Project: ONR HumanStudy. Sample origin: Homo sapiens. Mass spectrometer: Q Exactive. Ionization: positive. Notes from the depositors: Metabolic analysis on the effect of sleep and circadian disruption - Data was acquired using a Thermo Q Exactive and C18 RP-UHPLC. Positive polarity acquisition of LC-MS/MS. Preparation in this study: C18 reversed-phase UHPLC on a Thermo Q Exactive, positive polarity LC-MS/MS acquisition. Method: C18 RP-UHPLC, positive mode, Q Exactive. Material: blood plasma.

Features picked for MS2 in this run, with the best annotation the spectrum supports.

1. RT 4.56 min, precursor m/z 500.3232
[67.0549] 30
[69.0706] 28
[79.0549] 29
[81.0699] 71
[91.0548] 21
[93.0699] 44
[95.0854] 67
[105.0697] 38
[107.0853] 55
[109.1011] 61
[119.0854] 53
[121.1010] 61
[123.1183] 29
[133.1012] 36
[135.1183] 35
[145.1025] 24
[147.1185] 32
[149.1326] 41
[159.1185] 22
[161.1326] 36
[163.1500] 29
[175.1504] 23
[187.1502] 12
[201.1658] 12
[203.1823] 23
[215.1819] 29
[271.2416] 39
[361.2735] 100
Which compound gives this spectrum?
C26H46NO8+; most likely C26H42O8 as [M+NH4]+. No structure assigned.

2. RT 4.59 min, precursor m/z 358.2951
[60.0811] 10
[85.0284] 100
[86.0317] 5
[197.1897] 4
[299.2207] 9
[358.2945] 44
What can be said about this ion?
Lipid: CAR 13:0 (C20H39NO4, [M+H]+).

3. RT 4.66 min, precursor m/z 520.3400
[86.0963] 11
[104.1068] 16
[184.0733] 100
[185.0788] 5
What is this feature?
Fragments are those of a lysophosphatidylcholine. Mass fits LPC 18:2, C26H50NO7P, as [M+H]+.

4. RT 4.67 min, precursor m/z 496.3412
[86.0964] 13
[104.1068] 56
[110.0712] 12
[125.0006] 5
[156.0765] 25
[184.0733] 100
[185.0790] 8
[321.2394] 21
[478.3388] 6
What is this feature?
Level 3: LPC 16:0 | C24H50NO7P | [M+H]+. The spectrum gives chain length, not branching or attachment site.

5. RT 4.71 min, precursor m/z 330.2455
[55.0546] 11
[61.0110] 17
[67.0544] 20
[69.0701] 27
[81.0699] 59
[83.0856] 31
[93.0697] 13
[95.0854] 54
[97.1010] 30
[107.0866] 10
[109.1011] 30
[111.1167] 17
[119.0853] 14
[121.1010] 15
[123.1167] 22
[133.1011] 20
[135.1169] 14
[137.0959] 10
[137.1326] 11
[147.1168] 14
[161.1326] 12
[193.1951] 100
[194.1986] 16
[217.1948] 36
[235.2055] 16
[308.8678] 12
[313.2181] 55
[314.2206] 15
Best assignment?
Formula only (level 4): C18H35NO2S, [M+H]+.

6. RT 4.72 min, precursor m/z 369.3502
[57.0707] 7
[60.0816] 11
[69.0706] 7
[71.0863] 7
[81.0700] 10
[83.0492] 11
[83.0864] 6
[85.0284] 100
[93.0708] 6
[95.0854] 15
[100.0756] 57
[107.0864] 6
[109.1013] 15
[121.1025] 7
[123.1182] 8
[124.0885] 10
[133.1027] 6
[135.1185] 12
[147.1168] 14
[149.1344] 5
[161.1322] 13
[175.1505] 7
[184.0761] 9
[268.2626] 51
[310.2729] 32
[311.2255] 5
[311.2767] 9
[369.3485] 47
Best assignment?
Composition C22H45N2O2+; not identified further.

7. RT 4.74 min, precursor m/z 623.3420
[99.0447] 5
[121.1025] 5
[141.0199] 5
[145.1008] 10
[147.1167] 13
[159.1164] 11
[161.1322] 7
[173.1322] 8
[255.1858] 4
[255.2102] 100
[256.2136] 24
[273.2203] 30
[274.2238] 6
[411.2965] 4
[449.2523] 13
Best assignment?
C33H51O11+; most likely C33H50O11 as [M+H]+. No structure assigned. Likely class: Steroids and steroid derivatives.
Possible structures for C33H50O11 [M+H]+ (probability): CC1C2C(CC3C4CCC5CC(OC6OC(C(=O)O)C(O)C(O)C6O)CCC5(C)C4CCC32C)OC12CCC(C(=O)O)CO2 (in silico) (0.14); other (0.86)

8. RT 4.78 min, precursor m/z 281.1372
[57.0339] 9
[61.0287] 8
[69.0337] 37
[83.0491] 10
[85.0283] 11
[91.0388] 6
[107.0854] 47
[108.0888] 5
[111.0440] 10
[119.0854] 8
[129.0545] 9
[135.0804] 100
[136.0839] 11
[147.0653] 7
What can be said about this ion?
Composition C15H21O5+; not identified further.
Possible structures for C15H22O6 [M+H-H2O]+ (probability): Cc1ccc(C2OC(CO)C(O)C(C(O)CO)O2)cc1C (0.27); Cc1ccc(C2OCC(O)C(C(O)C(O)CO)O2)cc1C (0.09); Cc1ccc(C2OCC(O)C(C(O)C(O)CO)O2)c(C)c1 (0.07); other (0.57)

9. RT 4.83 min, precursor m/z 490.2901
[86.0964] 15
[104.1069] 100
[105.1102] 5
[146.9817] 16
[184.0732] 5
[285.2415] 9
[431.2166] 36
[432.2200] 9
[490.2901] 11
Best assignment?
Lipid LPC 14:0 (C22H46NO7P, [M+Na]+), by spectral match. Branching and the place of the chain on the backbone are not determined. (lysophosphatidylcholine)

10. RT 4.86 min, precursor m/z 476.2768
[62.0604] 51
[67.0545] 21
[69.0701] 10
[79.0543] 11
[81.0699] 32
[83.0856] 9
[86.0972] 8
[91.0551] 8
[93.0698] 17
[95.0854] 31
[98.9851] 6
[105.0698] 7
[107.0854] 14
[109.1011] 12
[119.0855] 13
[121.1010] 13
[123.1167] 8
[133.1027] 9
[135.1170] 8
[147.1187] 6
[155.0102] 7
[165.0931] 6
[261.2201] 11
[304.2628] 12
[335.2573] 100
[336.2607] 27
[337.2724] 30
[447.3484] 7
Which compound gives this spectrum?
Fragments are those of a lysophosphatidylethanolamine. Mass fits LPE 18:3, C23H42NO7P, as [M+H]+.

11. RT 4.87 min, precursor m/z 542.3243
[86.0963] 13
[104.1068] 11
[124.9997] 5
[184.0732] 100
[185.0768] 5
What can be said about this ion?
Fragments: 184.0732 C5H15NO4P+, 124.9997 C2H6O4P+, 104.1068 C5H14NO+, 86.0963 C5H12N+. Level 3: LPC 20:5 | C28H48NO7P | [M+H]+.

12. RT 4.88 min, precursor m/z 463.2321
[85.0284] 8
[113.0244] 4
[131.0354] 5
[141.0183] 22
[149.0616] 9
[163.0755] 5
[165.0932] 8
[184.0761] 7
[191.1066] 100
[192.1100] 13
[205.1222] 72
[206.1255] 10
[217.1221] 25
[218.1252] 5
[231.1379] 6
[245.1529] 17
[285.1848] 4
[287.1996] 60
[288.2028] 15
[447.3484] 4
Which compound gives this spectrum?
Composition C25H35O8+; not identified further.

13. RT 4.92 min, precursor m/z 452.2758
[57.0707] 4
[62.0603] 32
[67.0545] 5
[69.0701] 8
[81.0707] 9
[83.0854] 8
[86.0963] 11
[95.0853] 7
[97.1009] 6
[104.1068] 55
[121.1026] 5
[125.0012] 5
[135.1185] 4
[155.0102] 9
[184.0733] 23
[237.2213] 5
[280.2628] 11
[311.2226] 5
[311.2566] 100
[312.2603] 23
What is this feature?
Composition C21H43NO7P+; not identified further. Likely class: Glycerophospholipids.

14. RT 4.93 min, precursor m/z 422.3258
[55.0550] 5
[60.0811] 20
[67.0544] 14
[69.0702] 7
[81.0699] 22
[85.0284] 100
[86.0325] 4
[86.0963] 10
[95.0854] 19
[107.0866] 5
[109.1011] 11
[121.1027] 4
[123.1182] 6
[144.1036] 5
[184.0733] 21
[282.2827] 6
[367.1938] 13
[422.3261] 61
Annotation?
Composition C25H44NO4+; not identified further. Likely class: Fatty Acyls.

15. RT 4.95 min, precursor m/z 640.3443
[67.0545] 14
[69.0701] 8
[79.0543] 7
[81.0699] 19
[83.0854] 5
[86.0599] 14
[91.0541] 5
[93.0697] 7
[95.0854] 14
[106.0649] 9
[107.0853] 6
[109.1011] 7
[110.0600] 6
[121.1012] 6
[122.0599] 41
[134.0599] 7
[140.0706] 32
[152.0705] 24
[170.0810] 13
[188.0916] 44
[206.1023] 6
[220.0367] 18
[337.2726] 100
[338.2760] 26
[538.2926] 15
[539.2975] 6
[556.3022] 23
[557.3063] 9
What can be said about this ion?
C29H55NO12P+; most likely C29H54NO12P as [M+H]+. No structure assigned.
Possible structures for C29H54NO12P [M+H]+ (probability): CCCCCC=CCC=CCCCCCCCC(=O)OCC(O)COP(=O)(O)OCCNCC1(O)OCC(O)C(O)C1O (0.39); CCCCCC=CCC=CCCCCCCCC(=O)OC(CO)COP(=O)(O)OCCNCC1(O)OCC(O)C(O)C1O (0.27); Hexosyl LPE 18:2, CCCCCC=CCC=CCCCCCCCC(=O)OC(CO)COP(=O)(O)OCCNC1OC(CO)C(O)C(O)C1O (0.06); other (0.28)

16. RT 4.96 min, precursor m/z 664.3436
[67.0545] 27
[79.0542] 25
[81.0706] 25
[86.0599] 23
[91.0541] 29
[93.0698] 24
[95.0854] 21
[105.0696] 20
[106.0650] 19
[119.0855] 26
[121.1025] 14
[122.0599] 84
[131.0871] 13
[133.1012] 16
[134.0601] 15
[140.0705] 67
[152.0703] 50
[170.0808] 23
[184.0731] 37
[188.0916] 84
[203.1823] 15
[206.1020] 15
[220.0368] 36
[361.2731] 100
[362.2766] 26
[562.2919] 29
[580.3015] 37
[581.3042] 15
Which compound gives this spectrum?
Peaks explained: 361.2731 C23H37O3+, 188.0916 C8H14NO4+, 184.0731 C5H15NO4P+, 152.0703 C8H10NO2+, 140.0705 C7H10NO2+, 122.0599 C7H8NO+. C31H55NO12P+; most likely C31H54NO12P as [M+H]+. No structure assigned.
Possible structures for C31H54NO12P [M+H]+ (probability): CCCCCC=CCC=CCC=CCC=CCCCC(=O)OC(CO)COP(=O)(O)OCCNCC1(O)OCC(O)C(O)C1O (in silico) (0.14); CCCCCC=CCC=CCC=CCC=CCCCC(=O)OCC(O)COP(=O)(O)OCCNCC1(O)OCC(O)C(O)C1O (in silico) (0.08); other (0.78)

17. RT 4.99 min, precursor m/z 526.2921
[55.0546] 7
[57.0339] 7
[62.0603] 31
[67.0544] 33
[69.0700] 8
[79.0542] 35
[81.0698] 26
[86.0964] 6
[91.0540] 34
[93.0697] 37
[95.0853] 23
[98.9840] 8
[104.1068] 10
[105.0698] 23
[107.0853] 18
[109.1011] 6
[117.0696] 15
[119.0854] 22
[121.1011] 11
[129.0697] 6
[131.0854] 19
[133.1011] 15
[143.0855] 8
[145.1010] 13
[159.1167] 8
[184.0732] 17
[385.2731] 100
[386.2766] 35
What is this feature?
Peaks explained: 93.0697 C7H9+, 91.0540 C7H7+, 81.0698 C6H9+, 79.0542 C6H7+, 67.0544 C5H7+, 62.0603 C2H8NO+. Composition C27H45NO7P+; not identified further. Likely class: Glycerophospholipids.

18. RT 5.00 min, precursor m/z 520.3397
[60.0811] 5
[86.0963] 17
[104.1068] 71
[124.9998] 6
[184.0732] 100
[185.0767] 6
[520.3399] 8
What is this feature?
Lipid: LPC 18:2 (C26H50NO7P, [M+H]+).

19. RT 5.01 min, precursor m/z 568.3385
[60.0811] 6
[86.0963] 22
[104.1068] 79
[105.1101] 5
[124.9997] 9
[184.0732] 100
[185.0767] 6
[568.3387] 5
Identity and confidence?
Assigned ions: 184.0732 C5H15NO4P+, 104.1068 C5H14NO+. Lipid: LPC 22:6 (C30H50NO7P, [M+H]+).

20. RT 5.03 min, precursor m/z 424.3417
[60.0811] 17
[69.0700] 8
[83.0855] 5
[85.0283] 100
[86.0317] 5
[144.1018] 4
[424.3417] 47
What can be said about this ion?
Composition C25H46NO4+; not identified further. Likely class: Fatty Acyls.

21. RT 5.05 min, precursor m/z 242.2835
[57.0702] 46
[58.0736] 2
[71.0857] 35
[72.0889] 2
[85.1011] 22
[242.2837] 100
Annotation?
Composition C16H36N+; not identified further. Likely class: Organonitrogen compounds.

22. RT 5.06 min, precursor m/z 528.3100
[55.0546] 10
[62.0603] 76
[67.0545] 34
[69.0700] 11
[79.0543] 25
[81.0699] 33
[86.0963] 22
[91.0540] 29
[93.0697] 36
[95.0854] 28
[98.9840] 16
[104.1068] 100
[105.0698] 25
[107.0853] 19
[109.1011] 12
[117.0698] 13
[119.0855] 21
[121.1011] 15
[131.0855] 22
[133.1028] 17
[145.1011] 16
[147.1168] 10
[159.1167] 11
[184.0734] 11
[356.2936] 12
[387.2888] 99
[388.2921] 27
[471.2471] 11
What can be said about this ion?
Fragment formulas: 387.2888 C25H39O3+, 104.1068 C5H14NO+, 93.0697 C7H9+, 62.0603 C2H8NO+. Composition C27H47NO7P+; not identified further. Likely class: Glycerophospholipids.
